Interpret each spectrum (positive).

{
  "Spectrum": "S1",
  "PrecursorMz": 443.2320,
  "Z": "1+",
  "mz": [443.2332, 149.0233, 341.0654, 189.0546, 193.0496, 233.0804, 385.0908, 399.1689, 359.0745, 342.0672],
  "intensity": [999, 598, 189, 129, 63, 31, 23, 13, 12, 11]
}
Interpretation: Ion formula C28H31N2O3+; adduct and structure open. Likely class: Benzopyrans. (p = 0.98). tR 823 s.
Peak assignments: 149.0233 C8H5O3+ | 189.0546 C11H9O3+ | 443.2332 C28H31N2O3+ precursor

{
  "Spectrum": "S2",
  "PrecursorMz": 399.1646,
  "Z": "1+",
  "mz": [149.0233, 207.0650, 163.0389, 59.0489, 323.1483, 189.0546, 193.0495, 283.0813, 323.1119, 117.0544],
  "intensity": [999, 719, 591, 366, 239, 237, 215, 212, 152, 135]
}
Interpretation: Best ion formula, uncertain: C19H27O9+. (p = 0.75). tR 752 s.
Peak assignments: 59.0489 C3H7O+ | 117.0544 C5H9O3+ | 149.0233 C8H5O3+ | 163.0389 C9H7O3+ | 189.0546 C11H9O3+ | 193.0495 C10H9O4+ | 207.0650 C11H11O4+ | 283.0813 C13H15O7+ | 323.1119 C16H19O7+ | 323.1483 C17H23O6+

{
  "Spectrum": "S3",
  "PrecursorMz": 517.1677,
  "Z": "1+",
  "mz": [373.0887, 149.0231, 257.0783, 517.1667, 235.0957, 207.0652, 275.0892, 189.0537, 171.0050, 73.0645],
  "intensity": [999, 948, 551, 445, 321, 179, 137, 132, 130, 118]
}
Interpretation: Ion C24H30NaO11+, likely [M+Na]+ of C24H30O11; structure open. (p = 0.93). tR 984 s.
Peak assignments: 73.0645 C4H9O+ | 149.0231 C8H5O3+ | 189.0537 C11H9O3+ | 207.0652 C11H11O4+ | 235.0957 C13H15O4+ | 257.0783 C13H14NaO4+ | 275.0892 C13H16NaO5+ | 373.0887 C17H18NaO8+ | 517.1667 C24H30NaO11+ precursor

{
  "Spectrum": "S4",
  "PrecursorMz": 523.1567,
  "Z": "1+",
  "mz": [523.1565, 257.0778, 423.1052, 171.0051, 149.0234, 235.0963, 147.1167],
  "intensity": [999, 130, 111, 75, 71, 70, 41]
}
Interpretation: Ion C26H28NaO10+, likely [M+Na]+ of C26H28O10; structure open. (p = 0.96). tR 1028 s.
Peak assignments: 147.1167 C11H15+ | 149.0234 C8H5O3+ | 235.0963 C13H15O4+ | 257.0778 C13H14NaO4+ | 423.1052 C21H20NaO8+ | 523.1565 C26H28NaO10+ precursor

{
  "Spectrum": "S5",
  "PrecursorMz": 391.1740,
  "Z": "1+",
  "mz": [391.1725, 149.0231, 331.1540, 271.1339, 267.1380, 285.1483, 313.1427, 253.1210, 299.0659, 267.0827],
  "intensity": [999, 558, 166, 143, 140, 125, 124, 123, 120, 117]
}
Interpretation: Best ion formula, uncertain: C21H27O7+. (p = 0.89). tR 653 s.
Peak assignments: 149.0231 C8H5O3+ | 253.1210 C17H17O2+ | 267.1380 C18H19O2+ | 285.1483 C18H21O3+ | 313.1427 C19H21O4+ | 331.1540 C19H23O5+ | 391.1725 C21H27O7+ precursor
Possible structures for C21H26O7 [M+H]+ (probability): Salvinorin B, COC(=O)C1CC(O)C(=O)C2C1(C)CCC1C(=O)OC(c3ccoc3)CC12C, p=0.46 | something else, p=0.54

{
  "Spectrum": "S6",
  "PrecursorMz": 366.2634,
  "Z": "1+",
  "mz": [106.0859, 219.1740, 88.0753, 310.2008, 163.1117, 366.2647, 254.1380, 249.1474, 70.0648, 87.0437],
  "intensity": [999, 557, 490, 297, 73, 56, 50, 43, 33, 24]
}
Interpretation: Ion C21H36NO4+, likely [M+H]+ of C21H35NO4; structure open. (p = 0.96). tR 855 s.
Peak assignments: 88.0753 C4H10NO+ | 106.0859 C4H12NO2+ | 163.1117 C11H15O+ | 219.1740 C15H23O+ | 249.1474 C15H21O3+ | 254.1380 C13H20NO4+ | 310.2008 C17H28NO4+ | 366.2647 C21H36NO4+ precursor
Possible structures for C21H35NO4 [M+H]+ (probability): CC(C)(C)c1cc(CCC(=O)N(CCO)CCO)cc(C(C)(C)C)c1O, p=0.17 | CC(C)(C)c1cc(CCC(=O)OCCNCCO)cc(C(C)(C)C)c1O (in silico), p=0.13 | something else, p=0.70

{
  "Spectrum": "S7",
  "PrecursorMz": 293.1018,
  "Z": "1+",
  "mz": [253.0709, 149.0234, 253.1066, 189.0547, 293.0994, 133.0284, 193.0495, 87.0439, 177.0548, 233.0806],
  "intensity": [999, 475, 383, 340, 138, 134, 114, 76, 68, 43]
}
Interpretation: Ion formula C15H17O6+; adduct and structure open. (p = 0.98). tR 774 s.
Peak assignments: 87.0439 C4H7O2+ | 133.0284 C8H5O2+ | 149.0234 C8H5O3+ | 177.0548 C10H9O3+ | 189.0547 C11H9O3+ | 193.0495 C10H9O4+ | 233.0806 C13H13O4+ | 253.0709 C12H13O6+ | 293.0994 C15H17O6+ precursor

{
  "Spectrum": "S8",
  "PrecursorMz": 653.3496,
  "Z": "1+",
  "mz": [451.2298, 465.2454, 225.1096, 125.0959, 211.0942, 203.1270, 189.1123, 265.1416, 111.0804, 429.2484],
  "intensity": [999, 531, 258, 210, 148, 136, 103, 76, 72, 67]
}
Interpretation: Ion C32H54NaO12+, likely [M+Na]+ of C32H54O12; structure open. (p = 0.96). tR 1210 s.
Peak assignments: 111.0804 C7H11O+ | 125.0959 C8H13O+ | 189.1123 C9H17O4+ | 203.1270 C10H19O4+ | 211.0942 C9H16NaO4+ | 225.1096 C10H18NaO4+ | 429.2484 C22H37O8+ | 451.2298 C22H36NaO8+ | 465.2454 C23H38NaO8+

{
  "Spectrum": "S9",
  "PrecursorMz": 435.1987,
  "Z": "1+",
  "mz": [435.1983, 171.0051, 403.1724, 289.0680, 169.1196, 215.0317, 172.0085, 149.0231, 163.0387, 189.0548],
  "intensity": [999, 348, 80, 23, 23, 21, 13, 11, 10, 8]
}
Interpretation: Ion C21H32NaO8+, likely [M+Na]+ of C21H32O8; structure open. (p = 0.98). tR 1051 s.
Peak assignments: 169.1196 C8H18NaO2+ | 215.0317 C10H8NaO4+ | 289.0680 C13H14NaO6+ | 403.1724 C20H28NaO7+ | 435.1983 C21H32NaO8+ precursor

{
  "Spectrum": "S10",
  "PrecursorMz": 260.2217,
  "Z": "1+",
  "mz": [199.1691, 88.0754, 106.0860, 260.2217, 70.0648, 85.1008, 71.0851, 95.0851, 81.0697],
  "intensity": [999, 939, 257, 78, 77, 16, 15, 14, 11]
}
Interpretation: Ion C14H30NO3+, likely [M+H]+ of C14H29NO3; structure open. (p = 1.00). tR 650 s.
Peak assignments: 70.0648 C4H8N+ | 88.0754 C4H10NO+ | 106.0860 C4H12NO2+ | 199.1691 C12H23O2+ | 260.2217 C14H30NO3+ precursor
Possible structures for C14H29NO3 [M+H]+ (probability): N,N-bis(2-hydroxyethyl)decanamide, CCCCCCCCCC(=O)N(CCO)CCO, p=0.30 | 2-(2-hydroxyethylamino)ethyl decanoate, CCCCCCCCCC(=O)OCCNCCO, p=0.09 | something else, p=0.61

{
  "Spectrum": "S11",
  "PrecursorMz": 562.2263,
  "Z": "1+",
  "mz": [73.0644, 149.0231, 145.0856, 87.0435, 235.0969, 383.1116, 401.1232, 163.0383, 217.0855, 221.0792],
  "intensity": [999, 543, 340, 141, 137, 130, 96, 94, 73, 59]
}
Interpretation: Ion C28H36NO11+, likely [M+NH4]+ of C28H32O11; structure open. (p = 0.99). tR 1101 s.
Peak assignments: 73.0644 C4H9O+ | 87.0435 C4H7O2+ | 145.0856 C7H13O3+ | 149.0231 C8H5O3+ | 163.0383 C9H7O3+ | 217.0855 C13H13O3+ | 235.0969 C13H15O4+ | 383.1116 C21H19O7+ | 401.1232 C21H21O8+

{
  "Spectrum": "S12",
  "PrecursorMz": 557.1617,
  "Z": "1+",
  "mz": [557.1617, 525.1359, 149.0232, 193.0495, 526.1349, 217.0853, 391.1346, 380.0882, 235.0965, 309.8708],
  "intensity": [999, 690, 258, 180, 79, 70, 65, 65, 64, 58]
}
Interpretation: Ion C26H30NaO12+, likely [M+Na]+ of C26H30O12; structure open. (p = 0.94). tR 870 s.
Peak assignments: 149.0232 C8H5O3+ | 193.0495 C10H9O4+ | 217.0853 C13H13O3+ | 235.0965 C13H15O4+ | 391.1346 C18H24NaO8+ | 525.1359 C25H26NaO11+ | 557.1617 C26H30NaO12+ precursor

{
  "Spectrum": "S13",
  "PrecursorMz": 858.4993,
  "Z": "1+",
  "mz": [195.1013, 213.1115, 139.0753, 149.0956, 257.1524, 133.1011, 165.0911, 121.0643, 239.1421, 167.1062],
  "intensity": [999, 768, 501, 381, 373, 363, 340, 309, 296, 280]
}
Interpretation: Ion C47H72NO13+, likely [M+NH4]+ of C47H68O13; structure open. (p = 0.98). tR 1262 s.
Peak assignments: 121.0643 C8H9O+ | 133.1011 C10H13+ | 139.0753 C8H11O2+ | 149.0956 C10H13O+ | 165.0911 C10H13O2+ | 167.1062 C10H15O2+ | 195.1013 C11H15O3+ | 213.1115 C11H17O4+ | 239.1421 C17H19O+ | 257.1524 C17H21O2+

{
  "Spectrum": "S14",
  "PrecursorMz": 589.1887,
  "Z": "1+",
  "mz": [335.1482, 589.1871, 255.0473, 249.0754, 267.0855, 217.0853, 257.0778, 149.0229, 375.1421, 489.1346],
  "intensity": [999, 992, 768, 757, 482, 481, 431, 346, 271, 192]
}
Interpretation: Ion C27H34NaO13+, likely [M+Na]+ of C27H34O13; structure open. (p = 0.95). tR 1023 s.
Peak assignments: 149.0229 C8H5O3+ | 217.0853 C13H13O3+ | 249.0754 C13H13O5+ | 255.0473 C9H12NaO7+ | 257.0778 C13H14NaO4+ | 267.0855 C13H15O6+ | 335.1482 C18H23O6+ | 375.1421 C20H23O7+ | 489.1346 C22H26NaO11+ | 589.1871 C27H34NaO13+ precursor

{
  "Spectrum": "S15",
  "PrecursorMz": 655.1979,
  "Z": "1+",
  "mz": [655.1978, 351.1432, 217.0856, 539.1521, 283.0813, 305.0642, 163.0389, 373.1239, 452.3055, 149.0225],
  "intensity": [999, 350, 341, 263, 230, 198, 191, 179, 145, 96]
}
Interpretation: Ion C31H36NaO14+, likely [M+Na]+ of C31H36O14; structure open. (p = 0.95). tR 1109 s.
Peak assignments: 149.0225 C8H5O3+ | 163.0389 C9H7O3+ | 217.0856 C13H13O3+ | 283.0813 C13H15O7+ | 305.0642 C15H13O7+ | 351.1432 C18H23O7+ | 655.1978 C31H36NaO14+ precursor

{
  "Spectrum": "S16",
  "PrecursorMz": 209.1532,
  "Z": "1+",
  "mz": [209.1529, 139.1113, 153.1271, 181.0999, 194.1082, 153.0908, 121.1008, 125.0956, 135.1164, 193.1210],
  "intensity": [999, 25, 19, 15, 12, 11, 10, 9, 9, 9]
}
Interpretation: Ion formula C13H21O2+; adduct and structure open. (p = 0.99). tR 1097 s.
Peak assignments: 121.1008 C9H13+ | 125.0956 C8H13O+ | 135.1164 C10H15+ | 139.1113 C9H15O+ | 153.0908 C9H13O2+ | 153.1271 C10H17O+ | 193.1210 C12H17O2+ | 209.1529 C13H21O2+ precursor

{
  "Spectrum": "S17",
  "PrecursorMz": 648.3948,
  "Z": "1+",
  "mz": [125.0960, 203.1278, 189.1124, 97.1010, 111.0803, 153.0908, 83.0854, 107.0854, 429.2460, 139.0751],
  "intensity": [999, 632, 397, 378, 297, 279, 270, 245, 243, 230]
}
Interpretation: Ion C32H58NO12+, likely [M+NH4]+ of C32H54O12; structure open. (p = 0.96). tR 1211 s.
Peak assignments: 83.0854 C6H11+ | 97.1010 C7H13+ | 107.0854 C8H11+ | 111.0803 C7H11O+ | 125.0960 C8H13O+ | 139.0751 C8H11O2+ | 153.0908 C9H13O2+ | 189.1124 C9H17O4+ | 203.1278 C10H19O4+

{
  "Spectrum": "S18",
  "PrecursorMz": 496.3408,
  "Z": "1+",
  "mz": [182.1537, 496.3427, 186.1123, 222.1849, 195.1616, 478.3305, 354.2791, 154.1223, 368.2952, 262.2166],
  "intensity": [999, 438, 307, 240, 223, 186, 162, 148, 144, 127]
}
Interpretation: Ion formula C31H46NO4+; adduct and structure open. (p = 0.91). tR 719 s.
Peak assignments: 154.1223 C9H16NO+ | 182.1537 C11H20NO+ | 186.1123 C9H16NO3+ | 222.1849 C14H24NO+ | 262.2166 C17H28NO+ | 354.2791 C24H36NO+ | 368.2952 C25H38NO+ | 478.3305 C31H44NO3+ | 496.3427 C31H46NO4+ precursor

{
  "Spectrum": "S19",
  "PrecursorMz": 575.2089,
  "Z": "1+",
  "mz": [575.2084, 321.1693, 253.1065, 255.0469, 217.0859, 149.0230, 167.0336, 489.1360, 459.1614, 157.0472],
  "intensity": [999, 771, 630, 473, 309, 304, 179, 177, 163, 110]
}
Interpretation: Ion C27H36NaO12+, likely [M+Na]+ of C27H36O12; structure open. (p = 0.94). tR 1038 s.
Peak assignments: 149.0230 C8H5O3+ | 157.0472 C5H10NaO4+ | 167.0336 C8H7O4+ | 217.0859 C13H13O3+ | 253.1065 C13H17O5+ | 255.0469 C9H12NaO7+ | 321.1693 C18H25O5+ | 459.1614 C22H28NaO9+ | 489.1360 C22H26NaO11+ | 575.2084 C27H36NaO12+ precursor

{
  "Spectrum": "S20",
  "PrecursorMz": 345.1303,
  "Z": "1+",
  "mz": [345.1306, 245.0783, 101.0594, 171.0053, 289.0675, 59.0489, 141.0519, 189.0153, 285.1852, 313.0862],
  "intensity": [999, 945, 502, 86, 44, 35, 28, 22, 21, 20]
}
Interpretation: Ion C17H22NaO6+, likely [M+Na]+ of C17H22O6; structure open. (p = 0.98). tR 1050 s.
Peak assignments: 101.0594 C5H9O2+ | 245.0783 C12H14NaO4+ | 289.0675 C13H14NaO6+ | 345.1306 C17H22NaO6+ precursor

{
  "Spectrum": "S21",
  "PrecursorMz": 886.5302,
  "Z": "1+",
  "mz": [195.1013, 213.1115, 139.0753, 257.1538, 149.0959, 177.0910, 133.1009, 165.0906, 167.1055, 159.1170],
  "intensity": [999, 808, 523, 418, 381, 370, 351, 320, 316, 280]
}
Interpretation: Ion C49H76NO13+, likely [M+NH4]+ of C49H72O13; structure open. (p = 0.97). tR 1262 s.
Peak assignments: 133.1009 C10H13+ | 139.0753 C8H11O2+ | 149.0959 C10H13O+ | 159.1170 C12H15+ | 165.0906 C10H13O2+ | 167.1055 C10H15O2+ | 177.0910 C11H13O2+ | 195.1013 C11H15O3+ | 213.1115 C11H17O4+ | 257.1538 C17H21O2+

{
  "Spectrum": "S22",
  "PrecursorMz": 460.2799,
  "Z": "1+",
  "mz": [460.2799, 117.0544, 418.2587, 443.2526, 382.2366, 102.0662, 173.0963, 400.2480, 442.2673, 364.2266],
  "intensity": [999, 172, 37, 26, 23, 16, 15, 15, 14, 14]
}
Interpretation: Ion formula C25H38N3O5+; adduct and structure open. (p = 0.97). tR 503 s.
Peak assignments: 102.0662 C3H8N3O+ | 117.0544 C5H9O3+ | 173.0963 C12H13O+ | 364.2266 C24H30NO2+ | 382.2366 C24H32NO3+ | 400.2480 C24H34NO4+ | 418.2587 C24H36NO5+ | 443.2526 C25H35N2O5+ | 460.2799 C25H38N3O5+ precursor

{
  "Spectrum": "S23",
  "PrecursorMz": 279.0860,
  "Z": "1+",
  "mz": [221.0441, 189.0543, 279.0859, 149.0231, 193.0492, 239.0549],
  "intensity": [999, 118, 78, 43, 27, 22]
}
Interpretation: Ion formula C14H15O6+; adduct and structure open. Likely class: Benzene and substituted derivatives. (p = 0.99). tR 752 s.
Peak assignments: 149.0231 C8H5O3+ | 189.0543 C11H9O3+ | 221.0441 C11H9O5+ | 279.0859 C14H15O6+ precursor

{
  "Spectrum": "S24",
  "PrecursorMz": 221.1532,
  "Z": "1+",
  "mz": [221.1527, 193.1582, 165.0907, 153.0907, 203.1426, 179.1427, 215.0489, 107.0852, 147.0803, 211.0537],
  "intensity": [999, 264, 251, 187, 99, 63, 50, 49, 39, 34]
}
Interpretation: Ion formula C14H21O2+; adduct and structure open. (p = 1.00). tR 1134 s.
Peak assignments: 107.0852 C8H11+ | 147.0803 C10H11O+ | 153.0907 C9H13O2+ | 165.0907 C10H13O2+ | 179.1427 C12H19O+ | 193.1582 C13H21O+ | 203.1426 C14H19O+ | 221.1527 C14H21O2+ precursor

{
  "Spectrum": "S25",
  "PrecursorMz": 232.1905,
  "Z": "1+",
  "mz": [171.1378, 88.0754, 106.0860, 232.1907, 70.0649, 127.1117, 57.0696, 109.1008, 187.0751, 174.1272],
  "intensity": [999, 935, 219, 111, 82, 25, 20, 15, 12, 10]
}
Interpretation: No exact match. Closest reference: Lauryl diethanolamide, CCCCCCCCCCCC(=O)N(CCO)CCO ([M+H]+ 288.2533), shifted by -56.0626 (-C4H8). So [M+H]+ of C12H25NO3. Probably C4H8 fewer (shorter chain); the site is not known. Treat the relationship as a lead only. tR 475 s.
Peak assignments: 57.0696 C4H9+ | 70.0649 C4H8N+ | 88.0754 C4H10NO+ | 106.0860 C4H12NO2+ | 109.1008 C8H13+ | 127.1117 C8H15O+ | 171.1378 C10H19O2+ | 232.1907 C12H26NO3+ precursor

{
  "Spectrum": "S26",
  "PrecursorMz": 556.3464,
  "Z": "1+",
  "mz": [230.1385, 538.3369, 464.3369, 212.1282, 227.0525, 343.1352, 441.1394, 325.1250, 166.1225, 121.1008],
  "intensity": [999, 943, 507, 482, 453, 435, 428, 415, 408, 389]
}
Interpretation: Ion formula C29H50NO9+; adduct and structure open. (p = 0.98). tR 659 s.
Peak assignments: 121.1008 C9H13+ | 166.1225 C10H16NO+ | 212.1282 C11H18NO3+ | 230.1385 C11H20NO4+ | 464.3369 C27H46NO5+ | 538.3369 C29H48NO8+

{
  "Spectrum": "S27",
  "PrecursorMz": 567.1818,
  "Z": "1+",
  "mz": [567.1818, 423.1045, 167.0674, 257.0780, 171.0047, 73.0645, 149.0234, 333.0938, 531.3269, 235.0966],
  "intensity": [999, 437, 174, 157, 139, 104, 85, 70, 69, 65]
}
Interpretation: Ion C28H32NaO11+, likely [M+Na]+ of C28H32O11; structure open. (p = 0.94). tR 1101 s.
Peak assignments: 73.0645 C4H9O+ | 149.0234 C8H5O3+ | 167.0674 C7H12NaO3+ | 235.0966 C13H15O4+ | 257.0780 C13H14NaO4+ | 333.0938 C15H18NaO7+ | 423.1045 C21H20NaO8+ | 567.1818 C28H32NaO11+ precursor

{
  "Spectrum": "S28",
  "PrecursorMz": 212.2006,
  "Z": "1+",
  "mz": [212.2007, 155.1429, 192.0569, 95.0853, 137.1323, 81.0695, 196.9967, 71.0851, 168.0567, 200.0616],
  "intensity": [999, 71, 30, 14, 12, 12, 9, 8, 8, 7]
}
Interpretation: Ion formula C13H26NO+; adduct and structure open. (p = 1.00). tR 671 s.
Peak assignments: 71.0851 C5H11+ | 81.0695 C6H9+ | 95.0853 C7H11+ | 137.1323 C10H17+ | 155.1429 C10H19O+ | 212.2007 C13H26NO+ precursor

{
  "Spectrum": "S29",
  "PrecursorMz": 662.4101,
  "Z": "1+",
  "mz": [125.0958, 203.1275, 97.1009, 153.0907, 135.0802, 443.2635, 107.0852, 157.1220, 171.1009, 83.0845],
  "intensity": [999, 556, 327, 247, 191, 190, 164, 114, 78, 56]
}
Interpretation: Ion C33H60NO12+, likely [M+NH4]+ of C33H56O12; structure open. (p = 0.97). tR 1227 s.
Peak assignments: 83.0845 C6H11+ | 97.1009 C7H13+ | 107.0852 C8H11+ | 125.0958 C8H13O+ | 135.0802 C9H11O+ | 153.0907 C9H13O2+ | 157.1220 C9H17O2+ | 171.1009 C9H15O3+ | 203.1275 C10H19O4+ | 443.2635 C23H39O8+
Possible structures for C33H56O12 [M+NH4]+ (probability): COC(=O)CCCCCCCC(=O)OCC(COC(=O)CCCCCCCC(=O)OC)OC(=O)CCCCCCCC(=O)OC (in silico), p=0.17 | something else, p=0.83

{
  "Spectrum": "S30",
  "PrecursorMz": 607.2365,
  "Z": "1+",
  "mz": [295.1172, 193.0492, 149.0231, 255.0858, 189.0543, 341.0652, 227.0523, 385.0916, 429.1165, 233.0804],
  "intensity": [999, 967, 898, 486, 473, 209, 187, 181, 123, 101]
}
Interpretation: No confident match or formula. tR 855 s.

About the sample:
Source given for the study: environmental samples
Acquired on: Q Exactive
Preparation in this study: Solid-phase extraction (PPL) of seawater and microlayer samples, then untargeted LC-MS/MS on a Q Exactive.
Setting: seaspray mesocosm
Material: dissolved organic matter
Extract: solid-phase extraction (PPL)
Data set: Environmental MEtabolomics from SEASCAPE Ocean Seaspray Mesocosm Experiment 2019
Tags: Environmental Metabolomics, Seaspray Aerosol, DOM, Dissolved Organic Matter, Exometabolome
